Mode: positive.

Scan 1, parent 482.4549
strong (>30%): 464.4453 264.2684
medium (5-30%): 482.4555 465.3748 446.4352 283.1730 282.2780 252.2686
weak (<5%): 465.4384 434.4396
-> Level 3: Cer 18:1;O2/12:0 | C30H59NO3 | [M+H]+. It comes off at 5.5 min.
Peaks:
252.2686 C17H34N+
264.2684 C18H34N+
282.2780 C18H36NO+
446.4352 C30H56NO+ (loss of 2 H2O)
464.4453 C30H58NO2+ (loss of H2O)
482.4555 C30H60NO3+ (precursor)

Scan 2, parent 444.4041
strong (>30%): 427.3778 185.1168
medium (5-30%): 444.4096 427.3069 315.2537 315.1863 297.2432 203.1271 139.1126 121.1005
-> C26H54NO4+; most likely C26H50O4 as [M+NH4]+. No structure assigned. Class: Fatty Acyls. It comes off at 5.6 min.
Peaks:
121.1005 C9H13+
139.1126 C9H15O+
185.1168 C10H17O3+
203.1271 C10H19O4+
315.2537 C18H35O4+
427.3778 C26H51O4+ (loss of NH3)
444.4096 C26H54NO4+ (precursor)
Ranked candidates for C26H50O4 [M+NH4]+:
Dioctyl sebacate, CCCCCCCCOC(=O)CCCCCCCCC(=O)OCCCCCCCC 0.30
bis (2ethylhexyl) sebacate, CCCCC(CC)COC(=O)CCCCCCCCC(=O)OCC(CC)CCCC 0.09
bis(6-methylheptyl) decanedioate, CC(C)CCCCCOC(=O)CCCCCCCCC(=O)OCCCCCC(C)C 0.07
something else 0.54

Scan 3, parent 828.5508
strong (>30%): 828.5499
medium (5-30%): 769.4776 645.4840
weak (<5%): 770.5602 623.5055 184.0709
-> C46H80NNaO8P+; most likely C46H80NO8P as [M+Na]+. No structure assigned. Class: Glycerophospholipids. It comes off at 5.9 min.
Peaks:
769.4776 C43H71NaO8P+ (loss of C3H9N)
828.5499 C46H80NNaO8P+ (precursor)

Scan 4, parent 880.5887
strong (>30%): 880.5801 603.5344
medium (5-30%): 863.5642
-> C45H87NO13P+; most likely C45H83O13P as [M+NH4]+. No structure assigned. Class: Glycerophospholipids. It comes off at 5.9 min.
Peaks:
603.5344 C39H71O4+
863.5642 C45H84O13P+ (loss of NH3)

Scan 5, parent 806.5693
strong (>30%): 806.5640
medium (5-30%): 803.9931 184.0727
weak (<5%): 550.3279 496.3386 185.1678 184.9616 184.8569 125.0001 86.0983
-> Level 3: PC 38:6 | C46H80NO8P | [M+H]+. Sum composition; the individual chains are not resolved. It comes off at 6.0 min.
Peaks:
125.0001 C2H6O4P+
184.0727 C5H15NO4P+
496.3386 C24H51NO7P+
806.5640 C46H81NO8P+ (precursor)

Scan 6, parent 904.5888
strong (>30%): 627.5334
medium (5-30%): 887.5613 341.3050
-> C47H87NO13P+; most likely C47H83O13P as [M+NH4]+. No structure assigned. Class: Glycerophospholipids. It comes off at 6.0 min.
Peaks:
341.3050 C21H41O3+
627.5334 C41H71O4+
887.5613 C47H84O13P+ (loss of NH3)

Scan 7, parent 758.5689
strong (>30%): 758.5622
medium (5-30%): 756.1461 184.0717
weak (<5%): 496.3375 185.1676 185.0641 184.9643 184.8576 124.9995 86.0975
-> phosphatidylcholine; PC 34:2; C42H80NO8P; [M+H]+. It comes off at 6.1 min.
Peaks:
86.0975 C5H12N+
124.9995 C2H6O4P+
496.3375 C24H51NO7P+
758.5622 C42H81NO8P+ (precursor)

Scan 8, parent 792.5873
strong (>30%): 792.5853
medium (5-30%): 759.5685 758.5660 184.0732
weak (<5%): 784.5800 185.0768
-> [M+H]+ of PC O-38:6, C46H82NO7P (rule-based lipid annotation). Sum composition; the individual chains are not resolved. It comes off at 6.2 min.
Peaks:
184.0732 C5H15NO4P+
758.5660 C46H79O6P+•
792.5853 C46H83NO7P+ (precursor)

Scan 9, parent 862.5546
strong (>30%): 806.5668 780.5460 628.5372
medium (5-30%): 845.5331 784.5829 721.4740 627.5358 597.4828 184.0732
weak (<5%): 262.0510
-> No annotation. It comes off at 6.3 min.

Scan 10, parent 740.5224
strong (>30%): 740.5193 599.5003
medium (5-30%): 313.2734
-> phosphatidylethanolamine; PE 36:4; C41H74NO8P; [M+H]+. It comes off at 6.3 min.
Peaks:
313.2734 C19H37O3+
599.5003 C39H67O4+
740.5193 C41H75NO8P+ (precursor)

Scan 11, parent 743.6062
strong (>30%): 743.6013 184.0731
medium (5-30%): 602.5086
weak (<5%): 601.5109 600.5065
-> Fragments are those of a sphingomyelin. Mass fits SM 37:2;O2, C42H83N2O6P, as [M+H]+. Only the total of carbons and double bonds is known. It comes off at 6.3 min.
Peaks:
184.0731 C5H15NO4P+
743.6013 C42H84N2O6P+ (precursor)

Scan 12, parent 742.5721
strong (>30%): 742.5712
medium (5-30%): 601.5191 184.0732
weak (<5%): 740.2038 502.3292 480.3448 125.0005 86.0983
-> Lipid: PC O-34:3 (C42H80NO7P, [M+H]+). It comes off at 6.5 min.
Peaks:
125.0005 C2H6O4P+
184.0732 C5H15NO4P+
480.3448 C24H51NO6P+
502.3292 C26H49NO6P+
601.5191 C39H69O4+
742.5712 C42H81NO7P+ (precursor)

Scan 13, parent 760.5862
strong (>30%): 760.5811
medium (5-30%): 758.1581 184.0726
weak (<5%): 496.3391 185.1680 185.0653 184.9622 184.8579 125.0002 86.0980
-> PC 34:1, C42H82NO8P, [M+H]+; phosphatidylcholine by its class-specific fragments. It comes off at 6.6 min.
Peaks:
125.0002 C2H6O4P+
184.0726 C5H15NO4P+
496.3391 C24H51NO7P+
760.5811 C42H83NO8P+ (precursor)

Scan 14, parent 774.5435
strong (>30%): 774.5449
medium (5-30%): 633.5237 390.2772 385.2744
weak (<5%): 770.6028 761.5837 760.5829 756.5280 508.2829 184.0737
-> The ion is C45H77NO7P+. Class: Glycerophospholipids. It comes off at 6.6 min.
Peaks:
184.0737 C5H15NO4P+
385.2744 C25H37O3+
508.2829 C27H43NO6P+
633.5237 C43H69O3+
774.5449 C45H77NO7P+ (precursor)

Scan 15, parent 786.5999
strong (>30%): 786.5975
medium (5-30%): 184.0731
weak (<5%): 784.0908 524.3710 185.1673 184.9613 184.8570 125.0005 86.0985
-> PC 36:2, C44H84NO8P, [M+H]+; phosphatidylcholine by its class-specific fragments. It comes off at 6.7 min.
Peaks:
125.0005 C2H6O4P+
184.0731 C5H15NO4P+
524.3710 C26H55NO7P+
786.5975 C44H85NO8P+ (precursor)

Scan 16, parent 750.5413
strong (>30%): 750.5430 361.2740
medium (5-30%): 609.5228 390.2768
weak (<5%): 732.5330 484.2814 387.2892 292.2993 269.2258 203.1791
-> C43H77NO7P+; most likely C43H76NO7P as [M+H]+. No structure assigned. Class: Glycerophospholipids. It comes off at 6.7 min.
Peaks:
203.1791 C15H23+
361.2740 C23H37O3+
387.2892 C25H39O3+
390.2768 C20H41NO4P+
484.2814 C25H43NO6P+
732.5330 C43H75NO6P+ (loss of H2O)
750.5430 C43H77NO7P+ (precursor)

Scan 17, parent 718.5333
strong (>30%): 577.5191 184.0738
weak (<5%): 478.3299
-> The ion is C39H77NO8P+. Class: Glycerophospholipids. It comes off at 6.8 min.
Peaks:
184.0738 C5H15NO4P+
577.5191 C37H69O4+

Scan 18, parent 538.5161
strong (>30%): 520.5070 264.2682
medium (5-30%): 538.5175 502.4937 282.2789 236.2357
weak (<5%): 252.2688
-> [M+H]+ of Cer 18:1;O2/16:0, C34H67NO3 (rule-based lipid annotation). Double-bond positions are not determined. It comes off at 6.8 min.
Peaks:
252.2688 C17H34N+
264.2682 C18H34N+
282.2789 C18H36NO+
520.5070 C34H66NO2+ (loss of H2O)
538.5175 C34H68NO3+ (precursor)

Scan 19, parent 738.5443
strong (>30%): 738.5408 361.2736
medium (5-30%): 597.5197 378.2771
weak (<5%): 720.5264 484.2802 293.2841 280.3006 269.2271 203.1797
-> C42H77NO7P+; most likely C42H76NO7P as [M+H]+. No structure assigned. Class: Glycerophospholipids. It comes off at 6.8 min.
Peaks:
203.1797 C15H23+
361.2736 C23H37O3+
484.2802 C25H43NO6P+
738.5408 C42H77NO7P+ (precursor)

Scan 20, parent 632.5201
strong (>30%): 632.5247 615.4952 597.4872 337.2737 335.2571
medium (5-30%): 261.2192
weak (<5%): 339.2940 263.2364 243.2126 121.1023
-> C39H70NO5+; most likely C39H66O5 as [M+NH4]+. No structure assigned. Class: Glycerolipids. It comes off at 6.9 min.
Peaks:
121.1023 C9H13+
243.2126 C18H27+
335.2571 C21H35O3+
337.2737 C21H37O3+
597.4872 C39H65O4+ (loss of H2O + NH3)
615.4952 C39H67O5+ (loss of NH3)
632.5247 C39H70NO5+ (precursor)

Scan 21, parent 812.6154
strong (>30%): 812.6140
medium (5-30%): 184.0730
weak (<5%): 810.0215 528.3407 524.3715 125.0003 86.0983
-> phosphatidylcholine; PC 38:3; C46H86NO8P; [M+H]+. It comes off at 7.0 min.
Peaks:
125.0003 C2H6O4P+
184.0730 C5H15NO4P+
524.3715 C26H55NO7P+
812.6140 C46H87NO8P+ (precursor)

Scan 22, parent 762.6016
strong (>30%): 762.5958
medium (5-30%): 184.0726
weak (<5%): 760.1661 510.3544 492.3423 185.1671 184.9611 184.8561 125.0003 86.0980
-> [M+H]+ of PC 34:0, C42H84NO8P (rule-based lipid annotation). It comes off at 7.1 min.
Peaks:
125.0003 C2H6O4P+
184.0726 C5H15NO4P+
492.3423 C25H51NO6P+
510.3544 C25H53NO7P+
762.5958 C42H85NO8P+ (precursor)

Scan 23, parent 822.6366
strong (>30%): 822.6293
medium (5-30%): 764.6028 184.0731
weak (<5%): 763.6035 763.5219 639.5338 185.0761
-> Lipid: PC O-40:5 (C48H88NO7P, [M+H]+). It comes off at 7.1 min.
Peaks:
184.0731 C5H15NO4P+
763.6035 C46H84O6P+ (loss of C2H5NO)
822.6293 C48H89NO7P+ (precursor)

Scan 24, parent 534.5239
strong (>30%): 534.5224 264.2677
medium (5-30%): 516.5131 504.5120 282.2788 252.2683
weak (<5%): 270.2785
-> The ion is C35H68NO2+. Class: Sphingolipids. It comes off at 7.1 min.
Peaks:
252.2683 C17H34N+
264.2677 C18H34N+
282.2788 C18H36NO+
504.5120 C34H66NO+ (loss of CH2O)
516.5131 C35H66NO+ (loss of H2O)
534.5224 C35H68NO2+ (precursor)

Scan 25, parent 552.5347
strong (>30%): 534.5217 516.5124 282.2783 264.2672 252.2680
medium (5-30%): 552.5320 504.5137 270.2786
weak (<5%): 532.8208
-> Cer 18:1;O2/17:0, C35H69NO3, [M+H]+; ceramide by its class-specific fragments. Double-bond positions are not determined. It comes off at 7.1 min.
Peaks:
252.2680 C17H34N+
264.2672 C18H34N+
270.2786 C17H36NO+
282.2783 C18H36NO+
504.5137 C34H66NO+ (loss of CH4O2)
516.5124 C35H66NO+ (loss of 2 H2O)
534.5217 C35H68NO2+ (loss of H2O)
552.5320 C35H70NO3+ (precursor)

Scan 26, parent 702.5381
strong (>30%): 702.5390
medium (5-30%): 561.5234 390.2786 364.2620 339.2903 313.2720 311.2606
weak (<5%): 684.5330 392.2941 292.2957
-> C39H77NO7P+; most likely C39H76NO7P as [M+H]+. No structure assigned. Class: Glycerophospholipids. It comes off at 7.1 min.
Peaks:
311.2606 C22H33N+•
313.2720 C19H37O3+
339.2903 C21H39O3+
390.2786 C20H41NO4P+
392.2941 C20H43NO4P+
561.5234 C37H69O3+
684.5330 C39H75NO6P+ (loss of H2O)
702.5390 C39H77NO7P+ (precursor)

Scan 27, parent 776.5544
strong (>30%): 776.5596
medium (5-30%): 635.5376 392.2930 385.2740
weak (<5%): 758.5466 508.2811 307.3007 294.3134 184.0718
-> The ion is C45H79NO7P+. Class: Glycerophospholipids. It comes off at 7.1 min.
Peaks:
508.2811 C27H43NO6P+
758.5466 C45H77NO6P+ (loss of H2O)
776.5596 C45H79NO7P+ (precursor)

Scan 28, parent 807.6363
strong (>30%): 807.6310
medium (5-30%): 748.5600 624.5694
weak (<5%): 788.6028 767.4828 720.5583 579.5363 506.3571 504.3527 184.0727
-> Lipid SM 40:2;O2 (C45H89N2O6P, [M+Na]+); chains and positions are not fixed. It comes off at 7.2 min.
Peaks:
506.3571 C24H54NNaO6P+
748.5600 C42H80NNaO6P+ (loss of C3H9N)
807.6310 C45H89N2NaO6P+ (precursor)

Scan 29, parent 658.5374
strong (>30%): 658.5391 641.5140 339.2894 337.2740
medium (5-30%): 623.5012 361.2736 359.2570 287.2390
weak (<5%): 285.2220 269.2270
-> Level 3: DG 38:6 | C41H68O5 | [M+NH4]+. It comes off at 7.2 min.
Peaks:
269.2270 C20H29+
285.2220 C20H29O+
287.2390 C20H31O+
337.2740 C21H37O3+
339.2894 C21H39O3+
359.2570 C23H35O3+
361.2736 C23H37O3+
623.5012 C41H67O4+ (loss of H2O + NH3)
641.5140 C41H69O5+ (loss of NH3)
658.5391 C41H72NO5+ (precursor)

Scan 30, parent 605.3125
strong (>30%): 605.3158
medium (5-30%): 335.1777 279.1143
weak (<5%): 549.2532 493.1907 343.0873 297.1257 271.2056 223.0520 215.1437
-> [M+H]+, C33H50O6P2, CC(C)(C)c1ccc(OP2OCC3(CO2)COP(Oc2ccc(C(C)(C)C)cc2C(C)(C)C)OC3)c(C(C)(C)C)c1, Bis (2,4-di-tert-butylphenyl) pentaerythritol diphosphite [level 2] Isomers are not excluded. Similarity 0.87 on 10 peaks. It comes off at 7.4 min.
Peaks:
215.1437 C15H19O+
223.0520 C11H12O3P+
271.2056 C19H27O+
279.1143 C15H20O3P+
335.1777 C19H28O3P+
605.3158 C33H51O6P2+ (precursor)

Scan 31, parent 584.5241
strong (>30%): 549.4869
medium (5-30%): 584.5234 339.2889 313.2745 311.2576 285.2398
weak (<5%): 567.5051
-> Lipid: DG 32:1 (C35H66O5, [M+NH4]+). It comes off at 7.5 min.
Peaks:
311.2576 C19H35O3+
313.2745 C19H37O3+
339.2889 C21H39O3+
549.4869 C35H65O4+ (loss of H2O + NH3)
584.5234 C35H70NO5+ (precursor)

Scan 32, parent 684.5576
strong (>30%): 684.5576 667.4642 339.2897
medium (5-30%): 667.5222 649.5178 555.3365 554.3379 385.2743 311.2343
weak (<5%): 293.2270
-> Head-group and chain ions give diacylglycerol: DG 18:1_22:6, C43H70O5, [M+NH4]+. It comes off at 7.5 min.
Peaks:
293.2270 C22H29+
339.2897 C21H39O3+
385.2743 C25H37O3+
649.5178 C43H69O4+ (loss of H2O + NH3)
684.5576 C43H74NO5+ (precursor)

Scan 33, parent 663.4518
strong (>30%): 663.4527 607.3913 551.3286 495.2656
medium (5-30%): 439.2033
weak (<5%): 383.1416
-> [M+H]+ of Tris(2,4-di-tert-butylphenyl)phosphate (C42H63O4P); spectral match. CC(C)(C)c1ccc(OP(=O)(Oc2ccc(C(C)(C)C)cc2C(C)(C)C)Oc2ccc(C(C)(C)C)cc2C(C)(C)C)c(C(C)(C)C)c1. Belongs to Organic acids and derivatives / Organic phosphoric acids and derivatives. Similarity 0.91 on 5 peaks. It comes off at 7.6 min.
Peaks:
383.1416 C22H24O4P+
439.2033 C26H32O4P+
495.2656 C30H40O4P+
551.3286 C34H48O4P+
607.3913 C38H56O4P+ (loss of C4H8)
663.4527 C42H64O4P+ (precursor)

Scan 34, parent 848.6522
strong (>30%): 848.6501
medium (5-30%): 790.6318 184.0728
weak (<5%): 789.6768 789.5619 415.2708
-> ether phosphatidylcholine; PC O-42:6; C50H90NO7P; [M+H]+. It comes off at 7.6 min.
Peaks:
184.0728 C5H15NO4P+
848.6501 C50H91NO7P+ (precursor)

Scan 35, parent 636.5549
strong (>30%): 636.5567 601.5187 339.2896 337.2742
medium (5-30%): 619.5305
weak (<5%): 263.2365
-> Lipid: DG 18:1_18:2 (C39H70O5, [M+NH4]+). It comes off at 7.6 min.
Peaks:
337.2742 C21H37O3+
339.2896 C21H39O3+
601.5187 C39H69O4+ (loss of H2O + NH3)
619.5305 C39H71O5+ (loss of NH3)
636.5567 C39H74NO5+ (precursor)

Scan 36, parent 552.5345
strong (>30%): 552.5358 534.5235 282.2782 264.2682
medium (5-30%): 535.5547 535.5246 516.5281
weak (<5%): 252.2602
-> Cer 18:1;O2/17:0, C35H69NO3, [M+H]+; ceramide by its class-specific fragments. It comes off at 7.8 min.
Peaks:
264.2682 C18H34N+
282.2782 C18H36NO+
534.5235 C35H68NO2+ (loss of H2O)
552.5358 C35H70NO3+ (precursor)

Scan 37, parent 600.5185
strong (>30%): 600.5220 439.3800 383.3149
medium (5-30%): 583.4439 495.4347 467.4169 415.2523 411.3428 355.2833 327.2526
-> triacylglycerol; TG 32:0; C35H66O6; [M+NH4]+. It comes off at 7.8 min.
Peaks:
327.2526 C19H35O4+
355.2833 C21H39O4+
383.3149 C23H43O4+
439.3800 C27H51O4+
600.5220 C35H70NO6+ (precursor)

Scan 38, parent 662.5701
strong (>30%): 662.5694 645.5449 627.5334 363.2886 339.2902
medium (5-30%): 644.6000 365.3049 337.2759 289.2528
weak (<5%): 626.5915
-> diacylglycerol; DG 18:1_20:3; C41H72O5; [M+NH4]+. It comes off at 7.8 min.
Peaks:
289.2528 C20H33O+
337.2759 C21H37O3+
339.2902 C21H39O3+
363.2886 C23H39O3+
365.3049 C23H41O3+
627.5334 C41H71O4+ (loss of H2O + NH3)
645.5449 C41H73O5+ (loss of NH3)
662.5694 C41H76NO5+ (precursor)

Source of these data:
Organism: Homo sapiens
Treatment: peak exercise
Method: reversed-phase LC-MS, positive mode, QTOF
Material: plasma
Clinical group: scleroderma, high risk, borderline pulmonary pressures
Data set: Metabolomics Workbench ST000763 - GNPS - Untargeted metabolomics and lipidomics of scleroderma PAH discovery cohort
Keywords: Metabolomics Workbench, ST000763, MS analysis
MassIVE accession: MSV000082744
